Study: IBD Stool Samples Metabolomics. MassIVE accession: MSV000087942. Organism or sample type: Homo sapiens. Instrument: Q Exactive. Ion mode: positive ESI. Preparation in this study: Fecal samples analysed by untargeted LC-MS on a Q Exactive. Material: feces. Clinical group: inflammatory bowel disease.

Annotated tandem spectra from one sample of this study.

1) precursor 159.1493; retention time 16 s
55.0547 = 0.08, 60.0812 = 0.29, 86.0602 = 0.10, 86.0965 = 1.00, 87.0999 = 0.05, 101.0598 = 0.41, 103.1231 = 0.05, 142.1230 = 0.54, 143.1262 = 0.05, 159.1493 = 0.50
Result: [M+H]+ of C3:0 Cadaverine (C8H18N2O); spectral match. C(CN)CCCNC(=O)CC Regioisomers cannot be ruled out by MS2.
Peak assignments: 55.0547 C4H7+ (loss of C4H12N2O); 60.0812 C3H10N+ (loss of C5H9NO); 86.0602 C4H8NO+ (piece *CNC(=O)CC); 86.0965 C5H12N+ (piece *CCCCCN); 103.1231 C5H15N2+ (piece *NCCCCCN); 142.1230 C8H16NO+ (loss of NH3); 159.1493 precursor

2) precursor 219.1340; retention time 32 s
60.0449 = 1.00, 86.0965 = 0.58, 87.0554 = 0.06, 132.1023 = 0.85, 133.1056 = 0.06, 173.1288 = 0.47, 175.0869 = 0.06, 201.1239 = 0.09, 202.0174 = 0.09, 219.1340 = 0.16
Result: C9H18N2O4, seen as [M+H]+. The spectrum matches Serylleucine, O=C(O)C(CC(C)C)NC(=O)C(N)CO (MSI level 2). Alternative with the same formula: Ser-Ile (CCC(C)C(NC(=O)C(N)CO)C(=O)O). Class: Organic acids and derivatives / Carboxylic acids and derivatives.
Peak assignments: 60.0449 C2H6NO+ (loss of C7H13NO3); 86.0965 C5H12N+ (loss of C4H7NO4); 87.0554 C3H7N2O+ (loss of C6H12O3); 132.1023 C6H14NO2+ (loss of C3H5NO2); 173.1288 C8H17N2O2+ (loss of CH2O2); 201.1239 C9H17N2O3+ (loss of H2O); 219.1340 precursor

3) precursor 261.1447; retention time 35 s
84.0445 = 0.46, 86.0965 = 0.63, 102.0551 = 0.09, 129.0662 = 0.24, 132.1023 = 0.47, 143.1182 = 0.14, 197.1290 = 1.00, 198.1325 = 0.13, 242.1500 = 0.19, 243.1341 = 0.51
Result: Likely formula C11H20N2O5 ([M+H]+, ion C11H21N2O5+). Likely class: Carboxylic acids and derivatives.
Possible structures for C11H20N2O5 [M+H]+ (probability): glutamylisoleucine, CCC(C)C(NC(=O)C(N)CCC(=O)O)C(=O)O (0.43); Glu-Leu, CC(C)CC(NC(=O)C(N)CCC(=O)O)C(=O)O (0.03); gamma-Glu-Ile, CCC(C)C(NC(=O)CCC(N)C(=O)O)C(=O)O (0.03); something else (0.51)
Peak assignments: 84.0445 C4H6NO+ (loss of C7H15NO4); 86.0965 C5H12N+ (loss of C6H9NO5); 102.0551 C4H8NO2+ (loss of C7H13NO3); 129.0662 C5H9N2O2+ (loss of C6H12O3); 132.1023 C6H14NO2+ (loss of C5H7NO3); 143.1182 C7H15N2O+ (loss of C4H6O4); 197.1290 C10H17N2O2+ (loss of CH2O2 + H2O); 243.1341 C11H19N2O4+ (loss of H2O)

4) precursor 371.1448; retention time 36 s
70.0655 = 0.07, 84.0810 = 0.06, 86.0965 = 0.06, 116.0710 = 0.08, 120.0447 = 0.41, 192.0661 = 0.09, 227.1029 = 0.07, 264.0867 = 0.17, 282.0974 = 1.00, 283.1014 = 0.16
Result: Likely formula C16H22N2O8 ([M+H]+, ion C16H23N2O8+).
Possible structures for C16H22N2O8 [M+H]+ (probability): CC(NC(=O)c1ccc(NC2OC(CO)C(O)C(O)C2O)cc1)C(=O)O (in silico) (0.21); something else (0.79)
Peak assignments: 70.0655 C4H8N+; 84.0810 C5H10N+; 86.0965 C5H12N+; 116.0710 C5H10NO2+; 120.0447 C7H6NO+; 192.0661 C10H10NO3+ (loss of C6H13NO5); 227.1029 C10H15N2O4+ (loss of C6H8O4); 264.0867 C13H14NO5+ (loss of C3H9NO3); 282.0974 C13H16NO6+ (loss of C3H7NO2)

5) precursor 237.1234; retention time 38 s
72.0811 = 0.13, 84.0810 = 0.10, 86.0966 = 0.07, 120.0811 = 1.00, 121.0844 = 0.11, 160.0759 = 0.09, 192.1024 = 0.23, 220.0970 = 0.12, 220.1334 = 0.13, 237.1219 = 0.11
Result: Likely formula C12H16N2O3 ([M+H]+, ion C12H17N2O3+).
Peak assignments: 72.0811 C4H10N+ (loss of C8H7NO3); 84.0810 C5H10N+ (loss of C7H7NO3); 86.0966 C5H12N+ (loss of C7H5NO3); 120.0811 C8H10N+ (loss of C4H7NO3); 160.0759 C10H10NO+ (loss of C2H7NO2); 192.1024 C11H14NO2+ (loss of CH3NO); 220.0970 C12H14NO3+ (loss of NH3); 237.1219 precursor

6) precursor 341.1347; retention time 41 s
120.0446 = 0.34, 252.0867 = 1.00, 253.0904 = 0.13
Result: Likely formula C15H20N2O7 ([M+H]+, ion C15H21N2O7+). Likely class: Benzene and substituted derivatives.
Possible structures for C15H20N2O7 [M+H]+ (probability): CC(NC(=O)c1ccc(NC2OCC(O)C(O)C2O)cc1)C(=O)O (in silico) (0.15); O=C(O)CCNC(=O)c1ccc(NC2OCC(O)C(O)C2O)cc1 (in silico) (0.03); something else (0.82)
Peak assignments: 120.0446 C7H6NO+; 252.0867 C12H14NO5+ (loss of C3H7NO2)

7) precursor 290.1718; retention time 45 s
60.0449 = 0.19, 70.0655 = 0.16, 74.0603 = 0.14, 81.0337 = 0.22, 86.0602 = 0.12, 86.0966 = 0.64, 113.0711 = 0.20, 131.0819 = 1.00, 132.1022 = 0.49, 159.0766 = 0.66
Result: Likely formula C12H23N3O5 ([M+H]+, ion C12H24N3O5+). Likely class: Carboxylic acids and derivatives.
Possible structures for C12H23N3O5 [M+H]+ (probability): Gly-Thr-Leu, CC(C)CC(NC(=O)C(NC(=O)CN)C(C)O)C(=O)O (0.14); Gly-Thr-Ile, CCC(C)C(NC(=O)C(NC(=O)CN)C(C)O)C(=O)O (0.03); something else (0.83)
Peak assignments: 60.0449 C2H6NO+; 70.0655 C4H8N+; 74.0603 C3H8NO+; 81.0337 C5H5O+; 86.0602 C4H8NO+; 86.0966 C5H12N+; 113.0711 C5H9N2O+ (loss of C7H15NO4); 131.0819 C5H11N2O2+ (loss of C7H13NO3); 132.1022 C6H14NO2+ (loss of C6H10N2O3); 159.0766 C6H11N2O3+ (loss of C6H13NO2)

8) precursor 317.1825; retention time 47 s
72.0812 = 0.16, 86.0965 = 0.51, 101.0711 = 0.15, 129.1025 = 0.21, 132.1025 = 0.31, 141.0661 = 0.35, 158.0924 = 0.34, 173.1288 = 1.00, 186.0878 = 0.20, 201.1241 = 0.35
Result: Likely formula C13H24N4O5 ([M+H]+, ion C13H25N4O5+).
Possible structures for C13H24N4O5 [M+H]+ (probability): Gln-Gly-Leu, CC(C)CC(NC(=O)CNC(=O)C(N)CCC(N)=O)C(=O)O (0.05); Gln-Gly-Ile, CCC(C)C(NC(=O)CNC(=O)C(N)CCC(N)=O)C(=O)O (0.05); something else (0.90)
Peak assignments: 72.0812 C4H10N+; 86.0965 C5H12N+; 101.0711 C4H9N2O+; 129.1025 C6H13N2O+ (loss of C7H12N2O4); 132.1025 C6H14NO2+ (loss of C7H11N3O3); 141.0661 C6H9N2O2+ (loss of C7H16N2O3); 158.0924 C6H12N3O2+ (loss of C7H13NO3); 173.1288 C8H17N2O2+ (loss of C5H8N2O3); 186.0878 C7H12N3O3+ (loss of C6H13NO2); 201.1241 C9H17N2O3+ (loss of C4H8N2O2)

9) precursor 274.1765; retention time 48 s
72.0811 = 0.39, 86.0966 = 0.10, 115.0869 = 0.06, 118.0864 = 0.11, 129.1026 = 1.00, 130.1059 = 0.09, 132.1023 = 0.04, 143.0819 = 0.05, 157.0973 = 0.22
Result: Likely formula C12H23N3O4 ([M+H]+, ion C12H24N3O4+).
Possible structures for C12H23N3O4 [M+H]+ (probability): Gly-Val-Val, CC(C)C(NC(=O)C(NC(=O)CN)C(C)C)C(=O)O (0.45); Val-Gly-Val, CC(C)C(N)C(=O)NCC(=O)NC(C(=O)O)C(C)C (0.05); something else (0.50)
Peak assignments: 72.0811 C4H10N+; 86.0966 C5H12N+ (loss of C7H12N2O4); 115.0869 C5H11N2O+ (loss of C7H13NO3); 118.0864 C5H12NO2+ (loss of C7H12N2O2); 129.1026 C6H13N2O+ (loss of C6H11NO3); 132.1023 C6H14NO2+ (loss of C6H10N2O2); 143.0819 C6H11N2O2+ (loss of C6H13NO2); 157.0973 C7H13N2O2+ (loss of C5H11NO2)

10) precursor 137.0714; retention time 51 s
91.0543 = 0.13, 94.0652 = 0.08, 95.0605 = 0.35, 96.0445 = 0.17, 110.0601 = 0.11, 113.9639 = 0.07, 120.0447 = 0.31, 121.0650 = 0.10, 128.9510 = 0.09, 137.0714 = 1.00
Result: Composition C7H9N2O+; not identified further.
Peak assignments: 94.0652 C6H8N+ (loss of HNCO); 95.0605 C5H7N2+ (loss of C2H2O); 96.0445 C5H6NO+ (loss of C2H3N); 110.0601 C6H8NO+ (loss of HCN); 120.0447 C7H6NO+ (loss of NH3); 137.0714 precursor

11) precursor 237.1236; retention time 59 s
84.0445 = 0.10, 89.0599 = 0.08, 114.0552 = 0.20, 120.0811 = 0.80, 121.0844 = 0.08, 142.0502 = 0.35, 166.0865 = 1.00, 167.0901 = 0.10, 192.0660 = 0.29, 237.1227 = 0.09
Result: Composition C12H17N2O3+; not identified further.
Possible structures for C12H16N2O3 [M+H]+ (probability): Ala-phe, CC(N)C(=O)NC(Cc1ccccc1)C(=O)O (0.29); 2-(ethylcarbamoylamino)-3-phenylpropanoic acid, CCNC(=O)NC(Cc1ccccc1)C(=O)O (0.08); beta-Ala-Phe, NCCC(=O)NC(Cc1ccccc1)C(=O)O (0.03); something else (0.60)
Peak assignments: 84.0445 C4H6NO+ (loss of C8H11NO2); 114.0552 C5H8NO2+ (loss of C7H9NO); 120.0811 C8H10N+ (loss of C4H7NO3); 142.0502 C6H8NO3+ (loss of C6H9N); 166.0865 C9H12NO2+ (loss of C3H5NO); 192.0660 C10H10NO3+ (loss of C2H7N); 237.1227 precursor

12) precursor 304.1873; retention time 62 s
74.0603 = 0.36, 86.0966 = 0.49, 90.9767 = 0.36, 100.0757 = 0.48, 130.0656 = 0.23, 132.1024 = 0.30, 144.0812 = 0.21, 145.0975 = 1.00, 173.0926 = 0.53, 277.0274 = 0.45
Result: Likely formula C13H25N3O5 ([M+H]+, ion C13H26N3O5+).
Possible structures for C13H25N3O5 [M+H]+ (probability): Ala-Thr-Leu, CC(C)CC(NC(=O)C(NC(=O)C(C)N)C(C)O)C(=O)O (0.08); Ala-Thr-Ile, CCC(C)C(NC(=O)C(NC(=O)C(C)N)C(C)O)C(=O)O (0.05); something else (0.87)
Peak assignments: 74.0603 C3H8NO+; 86.0966 C5H12N+; 100.0757 C5H10NO+; 130.0656 C9H8N+ (loss of C4H18N2O5); 132.1024 C6H14NO2+ (loss of C7H12N2O3); 144.0812 C10H10N+ (loss of C3H16N2O5); 145.0975 C6H13N2O2+ (loss of C7H13NO3); 173.0926 C7H13N2O3+ (loss of C6H13NO2)

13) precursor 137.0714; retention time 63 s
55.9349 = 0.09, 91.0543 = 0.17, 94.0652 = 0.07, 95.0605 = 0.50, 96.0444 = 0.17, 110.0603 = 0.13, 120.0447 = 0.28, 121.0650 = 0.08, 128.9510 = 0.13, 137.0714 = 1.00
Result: Composition C7H9N2O+; not identified further.
Peak assignments: 94.0652 C6H8N+ (loss of HNCO); 95.0605 C5H7N2+ (loss of C2H2O); 96.0444 C5H6NO+ (loss of C2H3N); 110.0603 C6H8NO+ (loss of HCN); 120.0447 C7H6NO+ (loss of NH3); 137.0714 precursor

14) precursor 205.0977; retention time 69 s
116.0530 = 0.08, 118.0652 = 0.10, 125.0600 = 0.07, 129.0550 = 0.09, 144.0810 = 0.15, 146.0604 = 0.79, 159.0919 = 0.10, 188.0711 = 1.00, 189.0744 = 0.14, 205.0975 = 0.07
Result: Formula C11H12N2O2, ion [M+H]+. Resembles Tryptophan (NC(Cc1c[nH]c2ccccc12)C(=O)O) but not peak for peak; possibly an isomer. Alternative with the same formula: O=C(O)CNCc1c[nH]c2ccccc12. Belongs to Organoheterocyclic compounds / Indoles and derivatives.
Peak assignments: 118.0652 C8H8N+ (loss of C3H5NO2); 144.0810 C10H10N+ (loss of CH3NO2); 146.0604 C9H8NO+ (loss of C2H5NO); 159.0919 C10H11N2+ (loss of CH2O2); 188.0711 C11H10NO2+ (loss of NH3); 205.0975 precursor

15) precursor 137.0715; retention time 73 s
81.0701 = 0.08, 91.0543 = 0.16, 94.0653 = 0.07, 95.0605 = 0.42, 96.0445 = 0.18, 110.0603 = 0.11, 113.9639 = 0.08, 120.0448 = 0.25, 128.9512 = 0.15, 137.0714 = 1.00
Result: Composition C7H9N2O+; not identified further.
Peak assignments: 81.0701 C6H9+ (loss of CN2O); 94.0653 C6H8N+ (loss of HNCO); 95.0605 C5H7N2+ (loss of C2H2O); 96.0445 C5H6NO+ (loss of C2H3N); 110.0603 C6H8NO+ (loss of HCN); 120.0448 C7H6NO+ (loss of NH3); 137.0714 precursor

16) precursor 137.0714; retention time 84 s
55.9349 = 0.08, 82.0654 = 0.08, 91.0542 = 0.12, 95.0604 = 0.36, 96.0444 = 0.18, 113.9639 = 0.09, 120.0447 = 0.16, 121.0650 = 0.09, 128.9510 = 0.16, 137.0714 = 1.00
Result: Composition C7H9N2O+; not identified further.
Peak assignments: 82.0654 C5H8N+ (loss of C2HNO); 95.0604 C5H7N2+ (loss of C2H2O); 96.0444 C5H6NO+ (loss of C2H3N); 120.0447 C7H6NO+ (loss of NH3); 137.0714 precursor

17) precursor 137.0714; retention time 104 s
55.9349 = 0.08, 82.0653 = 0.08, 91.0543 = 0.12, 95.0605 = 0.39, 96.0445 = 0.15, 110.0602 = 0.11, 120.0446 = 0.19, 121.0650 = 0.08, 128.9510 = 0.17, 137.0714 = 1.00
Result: Composition C7H9N2O+; not identified further.
Peak assignments: 82.0653 C5H8N+ (loss of C2HNO); 95.0605 C5H7N2+ (loss of C2H2O); 96.0445 C5H6NO+ (loss of C2H3N); 110.0602 C6H8NO+ (loss of HCN); 120.0446 C7H6NO+ (loss of NH3); 137.0714 precursor

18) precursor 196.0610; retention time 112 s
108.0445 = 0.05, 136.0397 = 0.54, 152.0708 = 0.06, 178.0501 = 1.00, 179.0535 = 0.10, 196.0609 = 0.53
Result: Likely formula C9H9NO4 ([M+H]+, ion C9H10NO4+).
Peak assignments: 108.0445 C6H6NO+ (loss of C3H4O3); 136.0397 C7H6NO2+ (loss of C2H4O2); 152.0708 C8H10NO2+ (loss of CO2); 178.0501 C9H8NO3+ (loss of H2O); 196.0609 precursor

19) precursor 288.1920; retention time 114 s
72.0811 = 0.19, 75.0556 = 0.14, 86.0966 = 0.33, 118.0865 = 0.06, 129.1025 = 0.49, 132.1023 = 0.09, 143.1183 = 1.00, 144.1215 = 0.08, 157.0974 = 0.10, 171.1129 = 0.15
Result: Likely formula C13H25N3O4 ([M+H]+, ion C13H26N3O4+).
Possible structures for C13H25N3O4 [M+H]+ (probability): Gly-Ile-Val, CCC(C)C(NC(=O)CN)C(=O)NC(C(=O)O)C(C)C (0.23); Gly-Leu-Val, CC(C)CC(NC(=O)CN)C(=O)NC(C(=O)O)C(C)C (0.07); something else (0.70)
Peak assignments: 72.0811 C4H10N+; 75.0556 C2H7N2O+; 86.0966 C5H12N+; 118.0865 C5H12NO2+ (loss of C8H14N2O2); 129.1025 C6H13N2O+ (loss of C7H13NO3); 132.1023 C6H14NO2+ (loss of C7H12N2O2); 143.1183 C7H15N2O+ (loss of C6H11NO3); 157.0974 C7H13N2O2+ (loss of C6H13NO2); 171.1129 C8H15N2O2+ (loss of C5H11NO2)

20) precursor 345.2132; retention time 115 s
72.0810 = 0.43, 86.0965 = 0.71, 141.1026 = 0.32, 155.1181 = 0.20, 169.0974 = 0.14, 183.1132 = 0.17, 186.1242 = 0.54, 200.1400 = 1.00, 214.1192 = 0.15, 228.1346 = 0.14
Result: Likely formula C15H28N4O5 ([M+H]+, ion C15H29N4O5+).
Peak assignments: 72.0810 C4H10N+; 86.0965 C5H12N+; 141.1026 C7H13N2O+; 155.1181 C8H15N2O+ (loss of C7H14N2O4); 169.0974 C8H13N2O2+ (loss of C7H16N2O3); 183.1132 C9H15N2O2+ (loss of C6H14N2O3); 186.1242 C8H16N3O2+ (loss of C7H13NO3); 200.1400 C9H18N3O2+ (loss of C6H11NO3); 214.1192 C9H16N3O3+ (loss of C6H13NO2); 228.1346 C10H18N3O3+ (loss of C5H11NO2)

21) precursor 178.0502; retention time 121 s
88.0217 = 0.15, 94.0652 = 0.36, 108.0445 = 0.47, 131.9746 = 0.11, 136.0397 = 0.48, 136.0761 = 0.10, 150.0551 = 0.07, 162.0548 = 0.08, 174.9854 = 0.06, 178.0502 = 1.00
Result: Composition C9H8NO3+; not identified further.
Possible structures (probability): N-Acetyl Mesalazine, CC(=O)Nc1ccc(O)c(C(=O)O)c1 as [M+H-H2O]+ (0.30); 4-(furan-2-ylmethylidene)-2-methyl-1,3-oxazol-5-one, CC1=NC(=Cc2ccco2)C(=O)O1 as [M+H]+ (0.23); 4-(furan-3-ylmethylidene)-2-methyl-1,3-oxazol-5-one, CC1=NC(=Cc2ccoc2)C(=O)O1 as [M+H]+ (0.12); something else (0.35)
Peak assignments: 94.0652 C6H8N+ (loss of C3O3); 108.0445 C6H6NO+ (loss of C3H2O2); 136.0397 C7H6NO2+ (loss of C2H2O); 150.0551 C8H8NO2+ (loss of CO); 178.0502 precursor

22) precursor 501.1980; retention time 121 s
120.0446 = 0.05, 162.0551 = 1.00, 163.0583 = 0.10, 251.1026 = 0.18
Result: No annotation.

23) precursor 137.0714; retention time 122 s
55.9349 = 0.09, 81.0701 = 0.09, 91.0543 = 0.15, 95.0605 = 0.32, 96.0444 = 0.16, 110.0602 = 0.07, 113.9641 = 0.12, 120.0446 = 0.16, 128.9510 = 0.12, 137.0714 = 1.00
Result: Composition C7H9N2O+; not identified further.
Peak assignments: 81.0701 C6H9+ (loss of CN2O); 95.0605 C5H7N2+ (loss of C2H2O); 96.0444 C5H6NO+ (loss of C2H3N); 110.0602 C6H8NO+ (loss of HCN); 120.0446 C7H6NO+ (loss of NH3); 137.0714 precursor

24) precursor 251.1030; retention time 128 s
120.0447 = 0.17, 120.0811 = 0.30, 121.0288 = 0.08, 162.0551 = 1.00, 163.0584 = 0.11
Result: Likely formula C12H14N2O4 ([M+H]+, ion C12H15N2O4+).
Possible structures for C12H14N2O4 [M+H]+ (probability): 3-[(4-acetamidobenzoyl)amino]propanoic acid, CC(=O)Nc1ccc(C(=O)NCCC(=O)O)cc1 (0.14); methyl 2-[(4-acetamidophenyl)formamido]acetate, COC(=O)CNC(=O)c1ccc(NC(C)=O)cc1 (0.09); something else (0.77)
Peak assignments: 120.0447 C7H6NO+ (loss of C5H9NO3); 120.0811 C8H10N+ (loss of C4H5NO4); 121.0288 C7H5O2+ (loss of C5H10N2O2); 162.0551 C9H8NO2+ (loss of C3H7NO2)

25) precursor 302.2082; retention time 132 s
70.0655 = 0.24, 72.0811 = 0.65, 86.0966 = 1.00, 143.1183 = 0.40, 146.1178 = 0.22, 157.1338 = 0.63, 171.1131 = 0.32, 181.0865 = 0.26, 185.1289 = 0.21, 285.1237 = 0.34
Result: Likely formula C14H27N3O4 ([M+H]+, ion C14H28N3O4+).
Possible structures for C14H27N3O4 [M+H]+ (probability): Ala-Ile-Val, CCC(C)C(NC(=O)C(C)N)C(=O)NC(C(=O)O)C(C)C (0.08); Ala-Val-Ile, CCC(C)C(NC(=O)C(NC(=O)C(C)N)C(C)C)C(=O)O (0.07); something else (0.85)
Peak assignments: 70.0655 C4H8N+; 72.0811 C4H10N+; 86.0966 C5H12N+; 143.1183 C7H15N2O+ (loss of C7H13NO3); 146.1178 C7H16NO2+ (loss of C7H12N2O2); 157.1338 C8H17N2O+ (loss of C6H11NO3); 171.1131 C8H15N2O2+ (loss of C6H13NO2); 185.1289 C9H17N2O2+ (loss of C5H11NO2)

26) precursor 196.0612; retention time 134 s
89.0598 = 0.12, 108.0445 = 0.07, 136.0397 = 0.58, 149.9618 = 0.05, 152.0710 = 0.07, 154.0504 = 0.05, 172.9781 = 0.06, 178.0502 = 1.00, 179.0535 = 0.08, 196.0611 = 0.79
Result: Level 3: C9H9NO4 | [M+H]+ | N-Acetyl Mesalazine or isomer | CC(=O)Nc1ccc(O)c(C(=O)O)c1. Belongs to Benzene and substituted derivatives.
Peak assignments: 108.0445 C6H6NO+ (loss of C3H4O3); 136.0397 C7H6NO2+ (loss of C2H4O2); 152.0710 C8H10NO2+ (loss of CO2); 154.0504 C7H8NO3+ (loss of C2H2O); 178.0502 C9H8NO3+ (loss of H2O); 196.0611 precursor

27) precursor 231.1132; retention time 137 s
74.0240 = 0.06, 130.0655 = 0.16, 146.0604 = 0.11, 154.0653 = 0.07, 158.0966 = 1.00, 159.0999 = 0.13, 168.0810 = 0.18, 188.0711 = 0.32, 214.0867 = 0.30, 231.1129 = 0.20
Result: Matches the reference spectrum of Tetrahydroharman-3-carboxylic acid. Formula C13H14N2O2, ion [M+H]+, structure CC1NC(C(=O)O)Cc2c1[nH]c1ccccc21. No standard was run, so an isomer is possible. Belongs to Alkaloids and derivatives / Harmala alkaloids.
Peak assignments: 74.0240 C2H4NO2+ (loss of C11H11N); 130.0655 C9H8N+ indolylmethyl (quinolinium); 146.0604 C9H8NO+ (loss of C4H7NO); 154.0653 C11H8N+ (loss of C2H7NO2); 158.0966 C11H12N+ (loss of C2H3NO2); 168.0810 C12H10N+ (loss of CH5NO2); 188.0711 C11H10NO2+ (loss of C2H5N); 214.0867 C13H12NO2+ (loss of NH3); 231.1129 precursor

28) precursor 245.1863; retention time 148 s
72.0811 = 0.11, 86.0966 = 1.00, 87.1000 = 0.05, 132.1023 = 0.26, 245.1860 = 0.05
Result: Putatively H-Leu-Ile-OH (C12H24N2O3, [M+H]+): CCC(C)C(NC(=O)C(N)CC(C)C)C(=O)O Stereochemistry is not determined.
Peak assignments: 72.0811 C4H10N+ (loss of C8H15NO3); 86.0966 C5H12N+ (loss of C7H13NO3); 132.1023 C6H14NO2+ (loss of C6H11NO); 245.1860 precursor

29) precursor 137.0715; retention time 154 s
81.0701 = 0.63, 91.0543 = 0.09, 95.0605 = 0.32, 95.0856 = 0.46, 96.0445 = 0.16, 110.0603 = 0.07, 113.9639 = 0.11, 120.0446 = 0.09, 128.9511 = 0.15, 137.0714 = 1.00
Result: Composition C7H9N2O+; not identified further.
Peak assignments: 81.0701 C6H9+ (loss of CN2O); 95.0605 C5H7N2+ (loss of C2H2O); 96.0445 C5H6NO+ (loss of C2H3N); 110.0603 C6H8NO+ (loss of HCN); 120.0446 C7H6NO+ (loss of NH3); 137.0714 precursor

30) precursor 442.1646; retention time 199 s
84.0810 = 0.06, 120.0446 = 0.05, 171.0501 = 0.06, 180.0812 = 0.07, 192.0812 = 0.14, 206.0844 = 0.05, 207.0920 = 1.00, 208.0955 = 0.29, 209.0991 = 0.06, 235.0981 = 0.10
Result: No annotation.
